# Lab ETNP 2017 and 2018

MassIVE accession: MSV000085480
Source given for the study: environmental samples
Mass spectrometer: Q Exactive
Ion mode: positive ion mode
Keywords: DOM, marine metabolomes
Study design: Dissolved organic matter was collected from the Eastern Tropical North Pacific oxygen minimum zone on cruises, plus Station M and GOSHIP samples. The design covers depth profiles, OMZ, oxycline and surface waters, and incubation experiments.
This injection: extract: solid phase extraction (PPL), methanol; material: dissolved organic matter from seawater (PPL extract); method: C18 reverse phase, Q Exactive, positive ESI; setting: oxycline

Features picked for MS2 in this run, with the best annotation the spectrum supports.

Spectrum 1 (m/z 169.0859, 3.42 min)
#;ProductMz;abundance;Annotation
1;79.0544;0.069;C6H7+ loss of C3H6O3
2;81.0701;0.351;C6H9+ loss of C3H4O3
3;84.9599;0.020;
4;85.0649;0.043;C5H9O+ loss of C4H4O2
5;86.9559;0.095;
6;86.9640;0.053;
7;95.0854;0.021;
8;99.0805;0.068;C6H11O+ loss of C3H2O2
9;104.9662;0.022;
10;109.0648;1.000;C7H9O+ loss of C2H4O2
11;111.0441;0.592;C6H7O2+ loss of C3H6O
12;123.0804;0.492;C8H11O+ loss of CH2O2
13;127.0754;0.269;C7H11O2+ loss of C2H2O
14;128.0195;0.032;
15;141.0912;0.032;
16;146.0295;0.023;
17;151.0754;0.123;C9H11O2+ loss of H2O
18;169.0862;0.264;C9H13O3+ (precursor)
Identity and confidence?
Likely formula C9H12O3 ([M+H]+, ion C9H13O3+). Confidence 0.81.
Chance of each structure for C9H12O3 [M+H]+: 3-methyl-2-(3-oxobutyl)-2H-furan-5-one, CC(=O)CCC1OC(=O)C=C1C: 0.13; 3,5-dimethyl-5-(2-oxopropyl)furan-2-one, CC(=O)CC1(C)C=C(C)C(=O)O1: 0.05; CC(=O)CCC1=C(C)COC1=O (in silico): 0.04; none of these: 0.78

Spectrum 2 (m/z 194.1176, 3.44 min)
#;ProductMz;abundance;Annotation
1;91.0544;0.017;
2;106.0652;0.014;
3;107.0490;0.047;C7H7O+ loss of C4H9NO
4;111.9684;0.011;
5;117.0700;0.015;
6;131.0856;0.011;
7;135.0441;0.536;C8H7O2+ loss of C3H9N
8;149.1324;0.025;
9;159.1171;0.026;
10;170.9734;0.020;
11;176.1436;0.015;
12;177.1274;0.100;
13;194.1177;1.000;C11H16NO2+ (precursor)
Best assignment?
The ion is C11H16NO2+. Confidence 1.00.

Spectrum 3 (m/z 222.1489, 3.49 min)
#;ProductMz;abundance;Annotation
1;79.0545;0.024;C6H7+
2;80.0496;0.038;C5H6N+
3;99.0440;0.069;C5H7O2+
4;106.0652;0.073;C7H8N+
5;107.0853;0.022;C8H11+
6;108.0807;0.162;C7H10N+
7;110.0965;0.023;C7H12N+
8;122.0964;0.064;C8H12N+
9;133.0647;0.022;C9H9O+ loss of C4H11NO
10;150.0914;0.301;C9H12NO+ loss of C4H8O
11;162.0914;0.023;C10H12NO+ loss of C3H8O
12;163.0757;0.023;C10H11O2+ loss of C3H9N
13;176.1436;0.022;C12H18N+ loss of CH2O2
14;179.1065;0.069;C11H15O2+ loss of C2H5N
15;194.1540;0.064;C12H20NO+ loss of CO
16;204.1385;0.069;C13H18NO+ loss of H2O
17;205.1220;0.042;C13H17O2+ loss of NH3
18;222.1490;1.000;C13H20NO2+ (precursor)
Best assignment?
The ion is C13H20NO2+. Confidence 1.00.

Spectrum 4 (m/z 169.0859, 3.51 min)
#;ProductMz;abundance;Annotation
1;79.0544;0.059;C6H7+ loss of C3H6O3
2;81.0701;0.353;C6H9+ loss of C3H4O3
3;85.0649;0.044;C5H9O+ loss of C4H4O2
4;86.9559;0.072;
5;86.9639;0.045;
6;99.0806;0.073;C6H11O+ loss of C3H2O2
7;104.9663;0.026;
8;109.0649;1.000;C7H9O+ loss of C2H4O2
9;111.0441;0.519;C6H7O2+ loss of C3H6O
10;123.0804;0.442;C8H11O+ loss of CH2O2
11;127.0754;0.254;C7H11O2+ loss of C2H2O
12;128.0194;0.020;
13;141.0909;0.027;
14;151.0755;0.102;C9H11O2+ loss of H2O
15;169.0864;0.283;C9H13O3+ (precursor)
Which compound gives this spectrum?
Likely formula C9H12O3 ([M+H]+, ion C9H13O3+). Confidence 0.81.
Chance of each structure for C9H12O3 [M+H]+: 3-methyl-2-(3-oxobutyl)-2H-furan-5-one, CC(=O)CCC1OC(=O)C=C1C: 0.27; 3,5-dimethyl-5-(2-oxopropyl)furan-2-one, CC(=O)CC1(C)C=C(C)C(=O)O1: 0.14; CC(=O)CCC1=C(C)COC1=O (in silico): 0.05; none of these: 0.54

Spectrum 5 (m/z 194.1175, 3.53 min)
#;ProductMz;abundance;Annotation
1;83.0856;0.013;
2;95.0492;0.012;
3;98.0601;0.013;
4;107.0491;0.041;C7H7O+ loss of C4H9NO
5;110.0601;0.040;C6H8NO+ loss of C5H8O
6;111.9685;0.015;
7;124.1123;0.014;
8;135.0441;0.539;C8H7O2+ loss of C3H9N
9;138.0913;0.022;C8H12NO+ loss of C3H4O
10;149.1327;0.012;
11;159.1166;0.022;
12;170.9732;0.017;
13;176.1429;0.025;
14;177.1275;0.022;
15;194.1176;1.000;C11H16NO2+ (precursor)
What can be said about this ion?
The ion is C11H16NO2+. Confidence 1.00.

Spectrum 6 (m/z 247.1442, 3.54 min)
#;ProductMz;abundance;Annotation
1;124.0868;0.012;
2;161.1076;0.009;C10H13N2+ loss of C4H6O2
3;174.1152;0.009;
4;182.9560;0.028;
5;191.1182;0.019;C11H15N2O+ loss of C3H4O
6;203.0819;0.014;C11H11N2O2+ loss of C3H8
7;203.1544;0.222;C13H19N2+ loss of CO2
8;219.1129;0.017;C12H15N2O2+ loss of C2H4
9;219.1495;0.010;C13H19N2O+ loss of CO
10;229.0971;0.025;
11;229.1331;0.009;
12;247.1447;1.000;C14H19N2O2+ (precursor)
Annotation?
The ion is C14H19N2O2+. Confidence 0.99.

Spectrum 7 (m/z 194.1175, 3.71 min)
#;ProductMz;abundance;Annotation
1;107.0493;0.040;C7H7O+ loss of C4H9NO
2;130.0168;0.011;
3;135.0441;0.525;C8H7O2+ loss of C3H9N
4;141.9704;0.011;
5;170.9730;0.018;
6;176.1433;0.012;
7;194.1177;1.000;C11H16NO2+ (precursor)
Identity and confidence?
The ion is C11H16NO2+. Confidence 0.99.

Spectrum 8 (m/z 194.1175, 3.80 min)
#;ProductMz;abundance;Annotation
1;107.0491;0.043;C7H7O+ loss of C4H9NO
2;110.0603;0.016;
3;111.9685;0.013;
4;130.0170;0.013;
5;135.0441;0.543;C8H7O2+ loss of C3H9N
6;159.1173;0.011;
7;170.9731;0.018;
8;176.1437;0.013;
9;194.1176;1.000;C11H16NO2+ (precursor)
Which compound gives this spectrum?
The ion is C11H16NO2+. Confidence 0.99.

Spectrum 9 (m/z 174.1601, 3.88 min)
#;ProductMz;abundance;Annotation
1;97.1012;0.041;C7H13+ loss of CH7N3O
2;114.1278;0.521;C7H16N+ loss of CH4N2O
3;122.0191;0.018;
4;132.1383;0.102;C7H18NO+ loss of CH2N2
5;139.1231;0.011;
6;150.0143;0.019;
7;151.0179;0.022;
8;156.1496;0.171;C8H18N3+ loss of H2O
9;174.1602;1.000;C8H20N3O+ (precursor)
Identity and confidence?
Likely formula C8H19N3O ([M+H]+, ion C8H20N3O+). Confidence 0.99.
Chance of each structure for C8H19N3O [M+H]+: 2-(6-hydroxyheptyl)guanidine, CC(O)CCCCCN=C(N)N: 0.09; 2-(3-hydroxyheptyl)guanidine, CCCCC(O)CCN=C(N)N: 0.08; none of these: 0.83

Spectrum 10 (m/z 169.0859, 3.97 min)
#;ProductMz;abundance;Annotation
1;79.0545;0.063;C6H7+ loss of C3H6O3
2;81.0701;0.340;C6H9+ loss of C3H4O3
3;85.0649;0.037;
4;86.9557;0.085;
5;86.9638;0.045;
6;99.0803;0.036;
7;104.9662;0.023;
8;109.0648;1.000;C7H9O+ loss of C2H4O2
9;111.0441;0.382;C6H7O2+ loss of C3H6O
10;111.0804;0.023;
11;123.0804;0.449;C8H11O+ loss of CH2O2
12;124.1119;0.020;
13;127.0753;0.167;C7H11O2+ loss of C2H2O
14;151.0755;0.081;C9H11O2+ loss of H2O
Identity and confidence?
Likely formula C9H12O3 ([M+H]+, ion C9H13O3+). Confidence 0.82.
Chance of each structure for C9H12O3 [M+H]+: 3-methyl-2-(3-oxobutyl)-2H-furan-5-one, CC(=O)CCC1OC(=O)C=C1C: 0.27; 3,5-dimethyl-5-(2-oxopropyl)furan-2-one, CC(=O)CC1(C)C=C(C)C(=O)O1: 0.14; CC(=O)CCC1=C(C)COC1=O (in silico): 0.05; none of these: 0.54

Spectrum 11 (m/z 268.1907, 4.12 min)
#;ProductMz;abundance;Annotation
1;79.0545;0.049;C6H7+
2;81.0700;0.022;
3;91.0544;0.031;
4;95.0491;0.032;
5;97.1012;0.128;C7H13+
6;98.0964;0.026;
7;105.0700;0.026;
8;107.0856;1.000;C8H11+
9;109.0650;0.029;
10;125.0962;0.254;C8H13O+
11;173.1327;0.022;
12;250.1804;0.028;
13;268.1910;0.188;C15H26NO3+ (precursor)
What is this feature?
The ion is C15H26NO3+. Confidence 1.00.

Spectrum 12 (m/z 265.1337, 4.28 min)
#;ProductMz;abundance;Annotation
1;147.1164;0.021;
2;182.9025;0.045;
3;206.0966;1.000;C15H12N+ loss of C2H5NO
4;207.1044;0.082;
5;248.1066;0.042;C17H14NO+ loss of NH3
6;248.1297;0.042;
7;265.1336;0.962;C17H17N2O+ (precursor)
Identity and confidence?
The ion is C17H17N2O+. Confidence 0.98.

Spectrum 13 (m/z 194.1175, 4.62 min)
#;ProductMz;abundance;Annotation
1;107.0491;0.048;C7H7O+ loss of C4H9NO
2;111.9685;0.011;
3;130.0170;0.013;
4;135.0440;0.541;C8H7O2+ loss of C3H9N
5;142.9780;0.011;
6;170.9733;0.017;
7;176.1068;0.012;
8;194.1175;1.000;C11H16NO2+ (precursor)
What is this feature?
The ion is C11H16NO2+. Confidence 0.99.

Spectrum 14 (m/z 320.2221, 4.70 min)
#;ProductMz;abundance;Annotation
1;81.0701;0.028;C6H9+
2;93.0700;0.043;C7H9+
3;95.0857;0.024;C7H11+
4;96.0808;0.035;C6H10N+
5;105.0699;0.023;C8H9+
6;107.0856;0.038;C8H11+
7;110.0964;0.081;C7H12N+
8;119.0855;0.022;C9H11+
9;134.0965;0.024;C9H12N+
10;136.1120;0.023;C9H14N+
11;145.1007;0.019;C11H13+
12;152.1070;0.023;C9H14NO+
13;164.1072;0.021;C10H14NO+
14;242.1915;0.041;
15;260.2012;0.165;C17H26NO+ loss of C2H4O2
16;278.2116;0.199;C17H28NO2+ loss of C2H2O
17;302.2118;0.069;C19H28NO2+ loss of H2O
18;320.2220;1.000;C19H30NO3+ (precursor)
Annotation?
The ion is C19H30NO3+. Confidence 1.00.

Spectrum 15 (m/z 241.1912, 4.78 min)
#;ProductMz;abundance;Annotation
1;93.0699;0.009;C7H9+
2;95.0856;0.012;C7H11+
3;107.0855;0.010;C8H11+
4;110.0601;0.025;C6H8NO+
5;121.1012;0.009;C9H13+
6;124.0757;0.026;C7H10NO+
7;135.1165;0.009;C10H15+
8;145.1011;0.015;C11H13+ loss of C2H12N2O2
9;162.1276;0.009;C11H16N+ loss of C2H9NO2
10;163.1120;0.014;C11H15O+ loss of C2H10N2O
11;170.1056;0.010;
12;180.1384;0.168;C11H18NO+ loss of C2H7NO
13;181.0862;0.009;
14;193.1700;0.035;C12H21N2+ loss of CH4O2
15;199.9964;0.009;
16;223.1807;0.155;C13H23N2O+ loss of H2O
17;224.1646;0.221;C13H22NO2+ loss of NH3
18;241.1911;1.000;C13H25N2O2+ (precursor)
Best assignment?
The ion is C13H25N2O2+. Confidence 0.98.

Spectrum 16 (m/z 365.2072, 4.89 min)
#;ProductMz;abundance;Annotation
1;109.0647;0.033;
2;146.0962;0.035;
3;158.0965;0.046;C11H12N+
4;172.1123;0.058;C12H14N+
5;186.1283;0.038;
6;187.1352;0.145;C13H17N+•
7;188.1435;0.037;
8;200.1435;0.228;C14H18N+
9;202.1597;0.047;C14H20N+
10;212.1442;0.030;
11;214.1587;0.032;
12;286.1807;0.043;C18H24NO2+ loss of CH5NO3
13;304.1907;0.800;C18H26NO3+ loss of CH3NO2
14;338.1953;0.032;
15;347.1463;0.042;
16;347.2355;0.039;
17;348.1808;1.000;C19H26NO5+ loss of NH3
Which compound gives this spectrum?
The ion is C19H29N2O5+. Confidence 0.98.

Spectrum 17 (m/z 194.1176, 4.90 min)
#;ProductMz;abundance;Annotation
1;107.0491;0.044;C7H7O+ loss of C4H9NO
2;110.0964;0.053;C7H12N+ loss of C4H4O2
3;111.9686;0.012;
4;129.9791;0.012;
5;135.0440;0.562;C8H7O2+ loss of C3H9N
6;138.0912;0.052;C8H12NO+ loss of C3H4O
7;142.9782;0.012;
8;166.1592;0.118;
9;170.9728;0.016;
10;194.1175;1.000;C11H16NO2+ (precursor)
Identity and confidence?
The ion is C11H16NO2+. Confidence 1.00.

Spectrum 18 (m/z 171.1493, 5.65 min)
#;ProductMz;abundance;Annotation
1;83.0857;0.129;C6H11+ loss of C3H8N2O
2;88.9527;0.097;
3;89.0711;0.757;C3H9N2O+ loss of C6H10
4;97.0077;0.058;
5;106.9632;0.027;
6;111.0805;0.027;
7;120.0237;0.033;
8;124.9740;0.023;
9;125.0963;0.020;
10;130.0081;0.036;
11;148.0185;0.084;
12;171.1493;1.000;C9H19N2O+ (precursor)
What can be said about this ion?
Likely formula C9H18N2O ([M+H]+, ion C9H19N2O+). Confidence 0.92.
Chance of each structure for C9H18N2O [M+H]+: 2-amino-N-cyclohexylpropanamide, CC(N)C(=O)NC1CCCCC1: 0.08; 2-(methylamino)-N-(1-methylcyclopentyl)acetamide, CNCC(=O)NC1(C)CCCC1: 0.04; 1-Cyclohexyl-3-ethylurea, CCNC(=O)NC1CCCCC1: 0.04; none of these: 0.84

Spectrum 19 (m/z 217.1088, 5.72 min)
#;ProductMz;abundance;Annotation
1;157.0417;0.040;
2;157.0761;0.034;
3;172.0871;1.000;C10H10N3+ loss of CH3NO
4;174.1021;0.023;
5;182.1262;0.024;
6;190.0977;0.190;C10H12N3O+ loss of HCN
7;217.1086;0.872;C11H13N4O+ (precursor)
Best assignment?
Likely formula C11H12N4O ([M+H]+, ion C11H13N4O+). Confidence 0.94.

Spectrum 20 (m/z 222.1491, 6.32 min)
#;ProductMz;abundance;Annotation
1;80.0496;0.010;C5H6N+
2;91.0541;0.058;C7H7+
3;99.0803;0.017;C6H11O+
4;105.0700;0.016;C8H9+
5;106.0649;0.014;C7H8N+
6;107.0856;0.018;C8H11+
7;109.1011;0.010;C8H13+
8;117.0699;0.053;C9H9+
9;131.0859;0.023;C10H11+ loss of C3H9NO2
10;149.1331;0.021;C11H17+ loss of C2H3NO2
11;152.1068;0.043;C9H14NO+ loss of C4H6O
12;159.1168;0.066;C12H15+ loss of CH5NO2
13;176.1065;0.009;C11H14NO+ loss of C2H6O
14;176.1429;0.019;C12H18N+ loss of CH2O2
15;177.1273;0.142;C12H17O+ loss of CH3NO
16;194.1538;0.090;C12H20NO+ loss of CO
17;204.1383;0.203;C13H18NO+ loss of H2O
18;222.1489;1.000;C13H20NO2+ (precursor)
Best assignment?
The ion is C13H20NO2+. Confidence 0.97.

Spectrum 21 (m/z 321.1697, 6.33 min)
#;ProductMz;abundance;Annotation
1;81.0701;0.150;C6H9+
2;83.0492;0.182;C5H7O+
3;93.0701;0.153;C7H9+
4;105.0699;0.152;C8H9+
5;107.0858;0.194;C8H11+
6;109.0647;0.198;C7H9O+
7;123.0805;0.172;C8H11O+
8;133.1015;0.179;C10H13+
9;145.1015;0.199;C11H13+
10;159.1174;0.162;C12H15+
11;161.0964;0.174;C11H13O+
12;215.1431;0.159;C15H19O+
13;243.1371;0.217;C16H19O2+ loss of C2H6O3
14;257.1542;0.306;C17H21O2+ loss of CH2O2 + H2O
15;275.1645;0.261;C17H23O3+ loss of CH2O2
16;285.1486;0.338;C18H21O3+ loss of 2 H2O
17;303.1592;0.574;C18H23O4+ loss of H2O
18;321.1692;1.000;C18H25O5+ (precursor)
Annotation?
Likely formula C18H24O5 ([M+H]+, ion C18H25O5+). Confidence 0.88.

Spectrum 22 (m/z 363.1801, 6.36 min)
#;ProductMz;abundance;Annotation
1;107.0855;0.090;C8H11+
2;119.0855;0.085;C9H11+
3;123.0805;0.085;C8H11O+
4;157.1016;0.086;C12H13+
5;159.1171;0.096;C12H15+
6;173.0959;0.100;C12H13O+
7;197.1321;0.092;C15H17+
8;199.1120;0.090;C14H15O+
9;217.1222;0.092;C14H17O2+
10;257.1536;0.086;C17H21O2+
11;285.1476;0.093;C18H21O3+ loss of C2H6O3
12;299.1640;0.128;C19H23O3+ loss of CH2O2 + H2O
13;303.1599;0.089;C18H23O4+ loss of C2H4O2
14;317.1747;0.109;C19H25O4+ loss of CH2O2
15;327.1593;0.175;C20H23O4+ loss of 2 H2O
16;345.1695;0.222;C20H25O5+ loss of H2O
17;345.2070;0.096;
18;363.1789;1.000;C20H27O6+ (precursor)
What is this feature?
The ion is C20H27O6+. Confidence 1.00.

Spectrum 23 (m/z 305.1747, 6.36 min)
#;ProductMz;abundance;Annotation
1;109.0650;0.206;C7H9O+
2;119.0853;0.149;C9H11+
3;145.1011;0.159;C11H13+
4;157.1012;0.192;C12H13+
5;159.1168;0.209;C12H15+
6;161.0961;0.177;C11H13O+
7;171.1172;0.219;C13H15+
8;187.1115;0.173;C13H15O+
9;199.1111;0.155;C14H15O+
10;199.1481;0.147;
11;201.1274;0.151;C14H17O+
12;227.1430;0.228;C16H19O+ loss of C2H6O3
13;241.1588;0.251;C17H21O+ loss of CH2O2 + H2O
14;245.1532;0.237;C16H21O2+ loss of C2H4O2
15;259.1693;0.273;C17H23O2+ loss of CH2O2
16;269.1540;0.324;C18H21O2+ loss of 2 H2O
17;287.1639;0.738;C18H23O3+ loss of H2O
18;305.1757;1.000;C18H25O4+ (precursor)
What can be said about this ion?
Level 3: related to the [M+H]+ ion of parthenolide, C=C1C(=O)OC2C1CCC(C)=CCCC1(C)OC21, with +C3H4O (+56.0262 Da). So [M+H]+ of C18H24O4. The formula is firmer than the structure.

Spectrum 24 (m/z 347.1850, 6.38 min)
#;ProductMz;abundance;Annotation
1;93.0700;0.095;C7H9+
2;107.0854;0.076;C8H11+
3;109.0647;0.075;C7H9O+
4;109.1012;0.078;C8H13+
5;119.0858;0.082;C9H11+
6;135.0802;0.090;C9H11O+
7;157.1015;0.088;C12H13+
8;171.1175;0.099;C13H15+
9;241.1593;0.088;C17H21O+
10;259.1334;0.104;C16H19O3+ loss of C4H8O2
11;265.1605;0.085;
12;269.1538;0.132;C18H21O2+ loss of C2H6O3
13;283.1685;0.150;C19H23O2+ loss of CH2O2 + H2O
14;287.1653;0.081;C18H23O3+ loss of C2H4O2
15;301.1802;0.110;C19H25O3+ loss of CH2O2
16;311.1642;0.161;C20H23O3+ loss of 2 H2O
17;329.1745;0.339;C20H25O4+ loss of H2O
18;347.1848;1.000;C20H27O5+ (precursor)
Identity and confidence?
The ion is C20H27O5+. Confidence 1.00.

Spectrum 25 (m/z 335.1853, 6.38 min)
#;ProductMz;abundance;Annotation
1;109.0648;0.145;C7H9O+
2;109.1012;0.153;C8H13+
3;119.0855;0.161;C9H11+
4;123.0807;0.145;C8H11O+
5;133.1011;0.152;C10H13+
6;145.1014;0.157;C11H13+
7;157.1011;0.158;C12H13+
8;159.1171;0.162;C12H15+
9;161.0961;0.140;C11H13O+
10;171.1167;0.184;C13H15+
11;187.1116;0.154;C13H15O+
12;229.1220;0.147;C15H17O2+
13;257.1534;0.191;C17H21O2+ loss of C2H6O3
14;271.1696;0.317;C18H23O2+ loss of CH2O2 + H2O
15;289.1802;0.147;C18H25O3+ loss of CH2O2
16;299.1645;0.433;C19H23O3+ loss of 2 H2O
17;317.1740;0.685;C19H25O4+ loss of H2O
18;335.1852;1.000;C19H27O5+ (precursor)
Which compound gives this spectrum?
The ion is C19H27O5+. Confidence 1.00.

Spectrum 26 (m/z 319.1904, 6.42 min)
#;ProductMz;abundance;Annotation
1;119.0857;0.324;C9H11+
2;123.0804;0.307;C8H11O+
3;145.1012;0.327;C11H13+
4;157.1013;0.352;C12H13+
5;171.1168;0.420;C13H15+
6;173.0962;0.325;C12H13O+
7;213.1278;0.378;C15H17O+
8;227.1431;0.311;C16H19O+ loss of C3H8O3
9;241.1212;0.306;
10;255.1387;0.329;C17H19O2+ loss of C2H8O2
11;255.1740;0.324;C18H23O+ loss of CH2O2 + H2O
12;273.1489;0.368;C17H21O3+ loss of C2H6O
13;273.1835;0.342;
14;283.1333;0.327;
15;283.1695;0.640;C19H23O2+ loss of 2 H2O
16;301.1440;0.668;
17;301.1802;0.952;C19H25O3+ loss of H2O
18;319.1912;1.000;C19H27O4+ (precursor)
Annotation?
The ion is C19H27O4+. Confidence 1.00.

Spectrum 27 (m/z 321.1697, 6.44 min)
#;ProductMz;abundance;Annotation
1;119.0855;0.130;C9H11+
2;133.1013;0.150;C10H13+
3;145.1012;0.125;C11H13+
4;157.1013;0.145;C12H13+
5;159.1170;0.146;C12H15+
6;171.1167;0.128;C13H15+
7;173.1324;0.148;C13H17+
8;197.1325;0.125;C15H17+
9;201.1273;0.139;C14H17O+
10;215.1430;0.194;C15H19O+
11;243.1382;0.168;C16H19O2+ loss of C2H6O3
12;257.1537;0.290;C17H21O2+ loss of CH2O2 + H2O
13;261.1486;0.343;C16H21O3+ loss of C2H4O2
14;275.1638;0.226;C17H23O3+ loss of CH2O2
15;285.1489;0.291;C18H21O3+ loss of 2 H2O
16;285.1848;0.133;
17;303.1592;0.576;C18H23O4+ loss of H2O
18;321.1696;1.000;C18H25O5+ (precursor)
Which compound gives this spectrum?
The ion is C18H25O5+. Confidence 1.00.

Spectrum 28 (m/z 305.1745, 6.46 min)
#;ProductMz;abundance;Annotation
1;119.0855;0.158;C9H11+
2;157.1012;0.194;C12H13+
3;159.1169;0.188;C12H15+
4;161.0961;0.162;C11H13O+
5;171.1168;0.136;C13H15+
6;185.1322;0.166;C14H17+
7;187.1113;0.148;C13H15O+
8;199.1482;0.141;C15H19+
9;219.1505;0.241;
10;227.1431;0.200;C16H19O+ loss of C2H6O3
11;229.1222;0.133;C15H17O2+ loss of C3H8O2
12;241.1587;0.231;C17H21O+ loss of CH2O2 + H2O
13;245.1284;0.564;
14;245.1540;0.298;C16H21O2+ loss of C2H4O2
15;259.1694;0.254;C17H23O2+ loss of CH2O2
16;269.1539;0.277;C18H21O2+ loss of 2 H2O
17;287.1638;0.680;C18H23O3+ loss of H2O
18;305.1750;1.000;C18H25O4+ (precursor)
Which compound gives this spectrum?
The ion is C18H25O4+. Confidence 1.00.

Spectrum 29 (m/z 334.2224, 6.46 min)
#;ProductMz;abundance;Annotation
1;83.0856;0.084;C6H11+
2;86.0602;0.036;
3;95.0492;0.051;C6H7O+
4;98.0599;0.039;
5;99.0440;0.043;C5H7O2+
6;109.1012;0.320;C8H13+
7;110.0601;0.111;C6H8NO+
8;140.0704;0.064;C7H10NO2+
9;158.0815;0.036;
10;172.0969;0.125;C8H14NO3+
11;182.1539;0.163;C11H20NO+
12;190.1074;0.771;C8H16NO4+
13;298.2029;0.164;
14;299.1284;0.035;
15;316.1632;0.049;
16;316.2129;1.000;C16H30NO5+ loss of H2O
17;317.1386;0.058;
18;317.1761;0.046;
What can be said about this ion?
Likely formula C16H31NO6 ([M+H]+, ion C16H32NO6+). Confidence 0.93.
